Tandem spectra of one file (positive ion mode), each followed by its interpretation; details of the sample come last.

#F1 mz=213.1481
55.0548, int 13 <C4H7+>
56.9653, int 10
67.0546, int 16 <C5H7+>
69.0703, int 16 <C5H9+>
71.0495, int 11 <C4H7O+>
79.0545, int 18 <C6H7+>
81.0701, int 36 <C6H9+>
83.0858, int 14 <C6H11+>
85.0649, int 8 <C5H9O+>
93.0700, int 47 <C7H9+>
95.0857, int 37 <C7H11+>
97.0649, int 10 <C6H9O+>
97.1014, int 10 <C7H13+>
99.0805, int 9 <C6H11O+>
107.0492, int 9 <C7H7O+>
107.0857, int 29 <C8H11+>
109.1013, int 13 <C8H13+>
111.0441, int 8 <C6H7O2+>
119.0857, int 8 <C9H11+ (C3H10O3 lost)>
121.0650, int 8
121.1013, int 16 <C9H13+ (C3H8O3 lost)>
126.0915, int 9
133.1013, int 14 <C10H13+ (C2H8O3 lost)>
135.0807, int 12 <C9H11O+ (C3H10O2 lost)>
135.1169, int 100 <C10H15+ (C2H6O3 lost)>
137.0599, int 11
149.0964, int 8 <C10H13O+ (C2H8O2 lost)>
149.1327, int 29 <C11H17+ (CH2O2 + H2O lost)>
152.1157, int 10
153.1276, int 29 <C10H17O+ (C2H4O2 lost)>
154.0627, int 20
159.1170, int 11 <C12H15+ (3 H2O lost)>
163.0756, int 15
177.1276, int 24 <C12H17O+ (2 H2O lost)>
195.1015, int 14
195.1381, int 31 <C12H19O2+ (H2O lost)>
Assignment: The ion is C12H21O3+. RT = 2.9 min

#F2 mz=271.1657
55.0548, int 7 <C4H7+>
83.0606, int 8 <C4H7N2+>
84.0446, int 22 <C4H6NO+>
97.1013, int 10 <C7H13+>
101.0711, int 7 <C4H9N2O+>
125.0962, int 10 <C8H13O+>
129.0659, int 20 <C5H9N2O2+>
130.0500, int 100 <C5H8NO3+>
142.1228, int 10 <C8H16NO+>
147.0765, int 18 <C5H11N2O3+>
161.0963, int 5 <C11H13O+>
253.1954, int 10
Assignment: Ion C13H23N2O4+, likely [M+H]+ of C13H22N2O4; structure open. Class: Carboxylic acids and derivatives. RT = 2.9 min

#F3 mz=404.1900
57.0340, int 7 <C3H5O+>
81.0701, int 8 <C6H9+>
85.0286, int 8 <C4H5O2+>
91.0543, int 9 <C7H7+>
93.0700, int 16 <C7H9+>
95.0492, int 4 <C6H7O+>
95.0856, int 5 <C7H11+>
97.0648, int 6 <C6H9O+>
99.0805, int 6 <C6H11O+>
105.0700, int 14 <C8H9+>
107.0856, int 5 <C8H11+>
109.0649, int 8 <C7H9O+>
109.1013, int 4 <C8H13+>
119.0856, int 15 <C9H11+>
121.0649, int 9 <C8H9O+>
131.0856, int 14 <C10H11+>
133.0649, int 10 <C9H9O+>
133.1013, int 45 <C10H13+>
135.0806, int 6 <C9H11O+>
137.0961, int 9 <C9H13O+>
147.1169, int 54 <C11H15+>
151.1119, int 5 <C10H15O+>
157.1013, int 7 <C12H13+>
162.1127, int 34 <C7H16NO3+>
163.1161, int 4
163.1482, int 4
165.1275, int 12 <C11H17O+>
175.1119, int 40 <C12H15O+>
193.1225, int 100 <C12H17O2+>
194.1257, int 5
209.1538, int 4 <C13H21O2+>
211.1331, int 28 <C12H19O3+>
217.0863, int 11 <C13H13O3+>
247.0965, int 9
291.0862, int 5 <C15H15O6+>
330.1461, int 6
Assignment: The ion is C18H30NO9+. RT = 2.9 min

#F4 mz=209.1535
69.0702, int 4 <C5H9+>
81.0701, int 15 <C6H9+>
91.0542, int 4
93.0699, int 6 <C7H9+>
95.0492, int 4 <C6H7O+>
95.0856, int 4
107.0856, int 11 <C8H11+>
109.0648, int 5 <C7H9O+>
121.1012, int 7 <C9H13+ (C4H8O2 lost)>
127.0754, int 5 <C7H11O2+ (C6H10 lost)>
135.0441, int 3
145.1012, int 4 <C11H13+ (C2H8O2 lost)>
149.0598, int 10
163.1121, int 4
163.1482, int 100 <C12H19+ (CH2O2 lost)>
164.1516, int 5
173.1326, int 3
191.1069, int 4
191.1430, int 21 <C13H19O+ (H2O lost)>
209.1537, int 31 <precursor>
Assignment: The ion is C13H21O2+. RT = 3.0 min

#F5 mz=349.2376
81.0701, int 10 <C6H9+>
93.0700, int 8 <C7H9+>
95.0856, int 10 <C7H11+>
105.0700, int 6 <C8H9+>
107.0856, int 9 <C8H11+>
109.1012, int 5 <C8H13+>
119.0856, int 7 <C9H11+>
121.1013, int 7 <C9H13+>
133.1014, int 6 <C10H13+>
135.1170, int 6 <C10H15+>
139.0753, int 4
145.1012, int 7 <C11H13+>
147.1171, int 8 <C11H15+>
149.1327, int 9 <C11H17+>
157.1015, int 5 <C12H13+>
159.1169, int 7 <C12H15+>
161.0963, int 19 <C11H13O+>
163.1120, int 5 <C11H15O+>
171.1170, int 6 <C13H15+>
173.0964, int 6 <C12H13O+>
175.1119, int 12 <C12H15O+>
177.1274, int 4 <C12H17O+>
185.0965, int 5 <C13H13O+>
187.1120, int 7 <C13H15O+>
189.1275, int 6 <C13H17O+>
213.1276, int 4
224.0917, int 5
253.1952, int 37 <C19H25+ (C2H8O4 lost)>
255.1748, int 5 <C18H23O+ (C3H10O3 lost)>
271.2055, int 59 <C19H27O+ (C2H6O3 lost)>
283.2054, int 11 <C20H27O+ (CH6O3 lost)>
295.2051, int 16 <C21H27O+ (3 H2O lost)>
313.2156, int 20 <C21H29O2+ (2 H2O lost)>
331.2267, int 100 <C21H31O3+ (H2O lost)>
332.2300, int 9
349.2376, int 19 <precursor>
Assignment: The ion is C21H33O4+. Class: Steroids and steroid derivatives. Possibly formed in the source. RT = 3.0 min

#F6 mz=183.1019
55.0184, int 4
55.0548, int 5 <C4H7+>
67.0546, int 23 <C5H7+>
69.0339, int 3
69.0702, int 3
72.0811, int 7
79.0545, int 5 <C6H7+>
81.0701, int 18 <C6H9+>
91.0543, int 17 <C7H7+ (C3H8O3 lost)>
93.0700, int 21 <C7H9+ (C3H6O3 lost)>
95.0492, int 11 <C6H7O+ (C4H8O2 lost)>
95.0856, int 25 <C7H11+ (C3H4O3 lost)>
105.0336, int 6 <C7H5O+ (C3H10O2 lost)>
105.0700, int 6 <C8H9+ (C2H6O3 lost)>
106.0369, int 5
107.0393, int 4
107.0493, int 5 <C7H7O+ (C3H8O2 lost)>
109.0286, int 5 <C6H5O2+ (C4H10O lost)>
109.0649, int 11 <C7H9O+ (C3H6O2 lost)>
109.1013, int 72 <C8H13+ (C2H2O3 lost)>
111.0442, int 33 <C6H7O2+ (C4H8O lost)>
113.9638, int 19
119.0856, int 63 <C9H11+ (CH2O2 + H2O lost)>
121.0649, int 4 <C8H9O+ (C2H6O2 lost)>
121.1012, int 14 <C9H13+ (CH2O3 lost)>
123.0442, int 7 <C7H7O2+ (C3H8O lost)>
123.0805, int 11 <C8H11O+ (C2H4O2 lost)>
123.1168, int 4
131.9742, int 9
137.0962, int 100 <C9H13O+ (CH2O2 lost)>
138.0998, int 5
139.0758, int 3
147.0805, int 43 <C10H11O+ (2 H2O lost)>
159.9693, int 5
165.0912, int 52 <C10H13O2+ (H2O lost)>
183.1017, int 9 <precursor>
Assignment: Ion C10H15O3+, likely [M+H]+ of C10H14O3; structure open. RT = 3.0 min

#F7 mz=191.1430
67.0547, int 12 <C5H7+>
71.0495, int 31 <C4H7O+>
79.0545, int 16 <C6H7+>
81.0701, int 24 <C6H9+>
85.0650, int 15 <C5H9O+>
91.0544, int 38 <C7H7+>
93.0700, int 27 <C7H9+ (C6H10O lost)>
95.0493, int 12 <C6H7O+ (C7H12 lost)>
95.0856, int 29 <C7H11+ (C6H8O lost)>
97.0649, int 25 <C6H9O+ (C7H10 lost)>
105.0700, int 41 <C8H9+ (C5H10O lost)>
107.0856, int 68 <C8H11+ (C5H8O lost)>
109.0649, int 18 <C7H9O+ (C6H10 lost)>
109.1014, int 17 <C8H13+ (C5H6O lost)>
117.0700, int 25 <C9H9+ (C4H10O lost)>
119.0857, int 21 <C9H11+ (C4H8O lost)>
121.1013, int 60 <C9H13+ (C4H6O lost)>
123.0806, int 28 <C8H11O+ (C5H8 lost)>
131.0857, int 57 <C10H11+ (C3H8O lost)>
133.1013, int 59 <C10H13+ (C3H6O lost)>
135.0805, int 46 <C9H11O+ (C4H8 lost)>
135.1169, int 12 <C10H15+ (C3H4O lost)>
145.0650, int 11
145.1013, int 98 <C11H13+ (C2H6O lost)>
146.0602, int 24
147.1170, int 33 <C11H15+ (C2H4O lost)>
149.0235, int 26
149.0600, int 19
149.0964, int 11 <C10H13O+ (C3H6 lost)>
149.1327, int 24 <C11H17+ (C2H2O lost)>
150.0269, int 10
163.1120, int 22 <C11H15O+ (C2H4 lost)>
163.1483, int 21 <C12H19+ (CO lost)>
173.0964, int 22
173.1327, int 60 <C13H17+ (H2O lost)>
191.1431, int 100 <precursor>
Assignment: The ion is C13H19O+. RT = 3.0 min

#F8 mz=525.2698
95.0857, int 5 <C7H11+>
107.0856, int 6 <C8H11+>
109.1014, int 4
121.1012, int 5 <C9H13+>
133.1013, int 5 <C10H13+>
135.1169, int 5 <C10H15+>
141.0184, int 13 <C6H5O4+>
145.1014, int 4 <C11H13+>
147.1170, int 4 <C11H15+>
149.1327, int 4 <C11H17+>
157.1013, int 4
159.1172, int 4 <C12H15+>
161.0963, int 10 <C11H13O+>
173.0962, int 5 <C12H13O+>
175.1119, int 8 <C12H15O+>
185.0962, int 6 <C13H13O+>
187.1121, int 5 <C13H15O+>
213.1278, int 5 <C15H17O+>
253.1953, int 21 <C19H25+>
255.1745, int 6 <C18H23O+>
265.1949, int 4
267.1223, int 4 <C14H19O5+>
267.2104, int 4 <C20H27+>
269.1899, int 4
271.2056, int 37 <C19H27O+>
277.1948, int 7 <C21H25+>
283.2055, int 17 <C20H27O+>
295.2053, int 33 <C21H27O+>
301.2160, int 20 <C20H29O2+>
313.2158, int 43 <C21H29O2+>
319.2270, int 4 <C20H31O3+>
331.2268, int 100 <C21H31O3+>
332.2302, int 7
349.1988, int 4
349.2376, int 25 <C21H33O4+>
489.2500, int 4 <C27H37O8+ (2 H2O lost)>
Assignment: Ion C27H41O10+, likely [M+H]+ of C27H40O10; structure open. Class: Steroids and steroid derivatives. RT = 3.0 min.
Candidates, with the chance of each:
  0.17 CC12CC(=O)C3C(CCC4CC(OC5OC(C(=O)O)C(O)C(O)C5O)CCC43C)C1CCC2C(=O)CO as [M+H]+
  0.11 Cortolone-3-glucuronide, CC12CC(OC3OC(C(=O)O)C(O)C(O)C3O)CCC1CCC1C2C(=O)CC2(C)C1CCC2(O)C(O)CO as [M+H-H2O]+
  0.10 CC12CC(=O)C3C(CCC4CC(O)CCC43C)C1CCC2C(=O)COC1OC(C(=O)O)C(O)C(O)C1O as [M+H]+
  0.62 none of these

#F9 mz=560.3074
81.0700, int 3
95.0857, int 3
107.0856, int 4
135.1168, int 4
141.0183, int 11 <C6H5O4+>
145.1012, int 3
149.1327, int 5 <C11H17+>
157.1014, int 4
159.1169, int 4
161.0963, int 5 <C11H13O+>
175.1119, int 4
185.0963, int 4
187.1118, int 3
213.1275, int 4 <C15H17O+>
227.1796, int 3
253.1951, int 18 <C19H25+>
267.2103, int 4
271.2055, int 24 <C19H27O+>
277.1950, int 6 <C21H25+>
283.2055, int 12 <C20H27O+>
295.2053, int 27 <C21H27O+>
301.2159, int 12 <C20H29O2+>
313.2158, int 50
314.2193, int 5
331.2267, int 100 <C21H31O3+>
332.2302, int 9
349.2378, int 19 <C21H33O4+>
Assignment: Ion C27H46NO11+, likely [M+NH4]+ of C27H42O11; structure open. Class: Steroids and steroid derivatives. RT = 3.0 min.
Candidates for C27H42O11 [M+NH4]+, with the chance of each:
  0.12 CC12CCC(OC3OC(C(=O)O)C(O)C(O)C3O)CC1CCC1C2C(O)CC2(C)C1CCC2(O)C(=O)CO
  0.09 Cortolone-3-glucuronide, CC12CC(OC3OC(C(=O)O)C(O)C(O)C3O)CCC1CCC1C2C(=O)CC2(C)C1CCC2(O)C(O)CO
  0.79 none of these

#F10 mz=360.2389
60.0813, int 24 <C3H10N+>
67.0547, int 4
69.0703, int 6 <C5H9+>
71.0495, int 4 <C4H7O+>
81.0701, int 8 <C6H9+>
83.0857, int 4
84.0810, int 10 <C5H10N+>
85.0286, int 100 <C4H5O2+>
86.0319, int 4
93.0700, int 7 <C7H9+>
95.0857, int 7 <C7H11+>
97.0649, int 5 <C6H9O+>
99.0442, int 8 <C5H7O2+>
105.0700, int 4
107.0856, int 6 <C8H11+>
109.1012, int 4 <C8H13+>
119.0857, int 6 <C9H11+>
121.1013, int 5 <C9H13+>
122.0272, int 5
133.1013, int 4
135.1169, int 26 <C10H15+>
144.1021, int 6 <C7H14NO2+>
153.1276, int 25 <C10H17O+>
161.1324, int 4 <C12H17+>
163.1120, int 6 <C11H15O+>
185.0966, int 5 <C13H13O+>
185.1173, int 14 <C10H17O3+>
199.1328, int 5 <C11H19O3+>
217.1438, int 52 <C11H21O4+>
221.1539, int 4
246.0794, int 4
255.1595, int 6 <C14H23O4+>
283.1539, int 6 <C15H23O5+ (C3H11NO lost)>
301.1640, int 11 <C15H25O6+ (C3H9N lost)>
342.1724, int 4
360.2384, int 94 <precursor>
Assignment: acylcarnitine; CAR 11:1;O2; C18H33NO6; [M+H]+. Only the carbons, unsaturation and extra oxygens of the chain are known. RT = 3.0 min

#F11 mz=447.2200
71.0495, int 28 <C4H7O+>
81.0701, int 17 <C6H9+>
85.0285, int 9 <C4H5O2+>
93.0700, int 17 <C7H9+>
95.0493, int 21 <C6H7O+>
95.0856, int 17 <C7H11+>
105.0701, int 16 <C8H9+>
107.0857, int 64 <C8H11+>
109.1013, int 46 <C8H13+>
111.0806, int 45 <C7H11O+>
119.0857, int 26 <C9H11+>
121.1013, int 19 <C9H13+>
125.0962, int 47 <C8H13O+>
131.0856, int 16 <C10H11+>
133.1013, int 26 <C10H13+>
135.1169, int 34 <C10H15+>
137.0598, int 12 <C8H9O2+>
145.1013, int 32 <C11H13+>
147.0805, int 13 <C10H11O+>
147.1170, int 100 <C11H15+>
153.1275, int 52 <C10H17O+>
157.1014, int 11 <C12H13+>
159.1170, int 22 <C12H15+>
161.0964, int 10 <C11H13O+>
161.1326, int 10 <C12H17+>
165.1276, int 9 <C11H17O+>
175.1120, int 15 <C12H15O+>
175.1481, int 9 <C13H19+>
180.1021, int 14
189.1639, int 42 <C14H21+>
195.1018, int 11 <C11H15O3+>
217.1591, int 54 <C15H21O+>
219.1384, int 9 <C14H19O2+>
235.1694, int 77 <C15H23O2+>
253.1785, int 47
271.0972, int 11
Assignment: The ion is C21H35O10+. RT = 3.0 min

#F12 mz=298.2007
60.0813, int 9 <C3H10N+>
67.0547, int 4
84.0446, int 4
85.0286, int 100 <C4H5O2+>
93.0700, int 6 <C7H9+>
95.0856, int 6 <C7H11+>
107.0492, int 13 <C7H7O+>
107.0856, int 3
109.1013, int 17 <C8H13+>
130.0500, int 13 <C5H8NO3+>
133.0649, int 14 <C9H9O+>
133.1013, int 3
135.1169, int 6 <C10H15+>
137.0962, int 5 <C9H13O+>
239.1280, int 15 <C13H19O4+ (C3H9N lost)>
298.2008, int 36 <precursor>
Assignment: [M+H]+ of CAR 9:2, C16H27NO4 (rule-based lipid annotation). Double-bond position and branching are not determined. RT = 3.0 min

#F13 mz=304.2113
57.0705, int 7 <C4H9+>
60.0813, int 24 <C3H10N+>
81.0701, int 15 <C6H9+>
83.0857, int 6 <C6H11+>
85.0286, int 100 <C4H5O2+>
93.0700, int 8 <C7H9+>
95.0856, int 11 <C7H11+>
97.0649, int 6 <C6H9O+>
105.0700, int 6 <C8H9+>
107.0857, int 7 <C8H11+>
109.1013, int 6 <C8H13+>
117.0700, int 14 <C9H9+>
119.0856, int 6 <C9H11+>
121.1013, int 7 <C9H13+>
129.0184, int 6 <C5H5O4+>
131.0857, int 9 <C10H11+>
143.0858, int 7 <C11H11+>
144.1022, int 6 <C7H14NO2+>
149.1327, int 6 <C11H17+>
159.0809, int 7 <C11H11O+>
159.1171, int 12 <C12H15+>
161.0447, int 7 <C6H9O5+>
161.1329, int 9 <C12H17+>
180.1021, int 61
199.1483, int 12
203.1435, int 6 <C14H19O+>
227.1441, int 10
239.1797, int 17
240.1829, int 6
251.1279, int 11
257.1902, int 29
258.1935, int 13
269.1374, int 8
285.1848, int 13
286.1879, int 6
304.2118, int 80 <precursor>
Assignment: Fragments are those of a acylcarnitine. Mass fits CAR 8:0;O, C15H29NO5, as [M+H]+. Only the carbons, unsaturation and extra oxygens of the chain are known. RT = 3.0 min

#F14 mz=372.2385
60.0813, int 19 <C3H10N+>
67.0547, int 11 <C5H7+>
69.0340, int 2
69.0703, int 3 <C5H9+>
71.0860, int 2 <C5H11+>
79.0545, int 3 <C6H7+>
81.0701, int 13 <C6H9+>
83.0494, int 2
85.0286, int 53 <C4H5O2+>
91.0543, int 4 <C7H7+>
95.0493, int 3 <C6H7O+>
95.0856, int 9 <C7H11+>
99.0805, int 3 <C6H11O+>
103.0391, int 3 <C4H7O3+>
105.0700, int 6 <C8H9+>
107.0856, int 5 <C8H11+>
109.0648, int 2
109.1013, int 8 <C8H13+>
119.0856, int 2
121.1013, int 3 <C9H13+>
123.1170, int 8 <C9H15+>
133.1013, int 23 <C10H13+>
144.1021, int 7 <C7H14NO2+>
145.0496, int 2
147.1170, int 10 <C11H15+>
151.1120, int 11 <C10H15O+>
165.1276, int 6 <C11H17O+>
169.1224, int 3 <C10H17O2+>
175.1119, int 5 <C12H15O+>
183.1382, int 4 <C11H19O2+>
193.1225, int 8 <C12H17O2+>
211.1329, int 4 <C12H19O3+>
277.1435, int 3 <C16H21O4+ (C3H13NO2 lost)>
295.1539, int 2
313.1638, int 2 <C16H25O6+ (C3H9N lost)>
372.2387, int 100 <precursor>
Assignment: Fragments are those of a acylcarnitine. Mass fits CAR 12:2;O2, C19H33NO6, as [M+H]+. RT = 3.0 min

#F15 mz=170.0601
55.0548, int 1
67.0547, int 1
81.0702, int 1
83.0858, int 1
91.0543, int 1
95.0129, int 7
95.0856, int 1
96.0684, int 1
97.1014, int 1
105.0701, int 1
107.0858, int 1
109.0762, int 1
109.1013, int 2
115.0544, int 11 <C9H7+ (C2HNO lost)>
123.0802, int 1
123.1169, int 1
124.0394, int 3
133.1014, int 2
142.0654, int 11 <C10H8N+ (CO lost)>
151.1122, int 1
170.0603, int 100 <precursor>
Assignment: The ion is C11H8NO+. RT = 3.0 min.
Candidates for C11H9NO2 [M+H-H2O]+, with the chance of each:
  0.30 Indoleacrylic acid, O=C(O)C=Cc1c[nH]c2ccccc12
  0.04 3-amino-2-naphthoic acid, Nc1cc2ccccc2cc1C(=O)O
  0.66 none of these

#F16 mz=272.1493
55.0548, int 23 <C4H7+>
67.0547, int 5 <C5H7+>
69.0339, int 3
69.0703, int 6 <C5H9+>
79.0545, int 4 <C6H7+>
81.0701, int 7 <C6H9+>
83.0858, int 10 <C6H11+>
84.0446, int 40 <C4H6NO+>
95.0857, int 4 <C7H11+>
97.1014, int 35 <C7H13+>
102.0551, int 32 <C4H8NO2+>
107.0857, int 6 <C8H11+>
125.0962, int 25 <C8H13O+>
130.0500, int 96 <C5H8NO3+>
147.0765, int 3
147.1169, int 3
148.0606, int 100 <C5H10NO4+>
161.1327, int 5
272.1494, int 21 <precursor>
Assignment: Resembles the [M+H-H2O]+ spectrum of 3-hydroxylauroyl glutamic acid (CCCCCCCCCC(O)CC(=O)NC(CCC(=O)O)C(=O)O, m/z 328.2118); the precursor differs by -C4H8. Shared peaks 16, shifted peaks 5. That gives C13H22NO5+. Treat the relationship as a lead only. RT = 3.0 min

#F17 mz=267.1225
55.0184, int 22 <C3H3O+>
55.0548, int 6 <C4H7+>
73.0287, int 7 <C3H5O2+>
81.0701, int 7 <C6H9+>
91.0544, int 7 <C7H7+>
101.0235, int 37 <C4H5O3+>
107.0856, int 13 <C8H11+>
119.0857, int 6 <C9H11+>
121.0648, int 10 <C8H9O+>
121.1014, int 6 <C9H13+>
130.0500, int 10
133.1014, int 5 <C10H13+>
145.1014, int 6 <C11H13+>
147.0807, int 8 <C10H11O+>
149.0963, int 76 <C10H13O+>
151.0392, int 7 <C8H7O3+>
153.0548, int 20 <C8H9O3+>
161.0963, int 10 <C11H13O+>
163.1119, int 11 <C11H15O+>
165.0548, int 95 <C9H9O3+>
165.0912, int 6 <C10H13O2+>
175.1118, int 8 <C12H15O+ (C2H4O4 lost)>
185.0963, int 12 <C13H13O+ (CH6O4 lost)>
187.1119, int 6 <C13H15O+ (CH4O4 lost)>
189.0912, int 37 <C12H13O2+ (C2H6O3 lost)>
193.0498, int 15 <C10H9O4+ (C4H10O lost)>
203.1068, int 89 <C13H15O2+ (CH2O2 + H2O lost)>
205.1226, int 6 <C13H17O2+ (CH2O3 lost)>
207.1019, int 100 <C12H15O3+ (C2H4O2 lost)>
208.1052, int 6
211.0604, int 23 <C10H11O5+ (C4H8 lost)>
221.1180, int 37 <C13H17O3+ (CH2O2 lost)>
225.1108, int 6
231.1018, int 41 <C14H15O3+ (2 H2O lost)>
249.1125, int 30 <C14H17O4+ (H2O lost)>
267.1226, int 75 <precursor>
Assignment: Best ion formula, uncertain: C14H19O5+. RT = 3.0 min

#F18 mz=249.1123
55.0548, int 32 <C4H7+>
69.0339, int 12 <C4H5O+>
81.0701, int 8 <C6H9+>
84.0446, int 6
91.0543, int 12 <C7H7+>
93.0700, int 6 <C7H9+>
95.0857, int 6 <C7H11+>
105.0700, int 9 <C8H9+>
107.0856, int 6 <C8H11+>
109.1014, int 9 <C8H13+>
119.0856, int 14 <C9H11+>
121.0647, int 4 <C8H9O+>
121.1013, int 5 <C9H13+>
125.0961, int 8 <C8H13O+>
130.0501, int 5
133.1013, int 8 <C10H13+>
143.0857, int 7 <C11H11+>
145.1012, int 5 <C11H13+>
147.0806, int 10 <C10H11O+>
153.0548, int 57 <C8H9O3+ (C6H8O lost)>
159.1170, int 5 <C12H15+ (C2H2O4 lost)>
161.0963, int 8 <C11H13O+ (C3H4O3 lost)>
165.0548, int 26 <C9H9O3+ (C5H8O lost)>
175.0754, int 6 <C11H11O2+ (C3H6O2 lost)>
185.1324, int 5
189.0912, int 33 <C12H13O2+ (C2H4O2 lost)>
189.1640, int 8
193.0861, int 21 <C11H13O3+ (C3H4O lost)>
203.0587, int 5
203.1066, int 10 <C13H15O2+ (CH2O2 lost)>
203.1431, int 5
207.1018, int 100 <C12H15O3+ (C2H2O lost)>
208.1053, int 6
213.1277, int 6
231.1382, int 10
249.1108, int 5 <precursor>
Assignment: The ion is C14H17O4+. RT = 3.1 min

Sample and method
Organism: Homo sapiens
MS platform: Q Exactive
Study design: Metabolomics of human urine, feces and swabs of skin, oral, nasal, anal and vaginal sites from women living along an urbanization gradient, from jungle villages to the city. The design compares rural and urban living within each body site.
Extract: methanol
Clinical group: healthy
Method: C18 positive ESI, Q Exactive
Material: urine
Title: Amerindians UrbanizationGradient
Keywords: feces, urine, skin, urban
MassIVE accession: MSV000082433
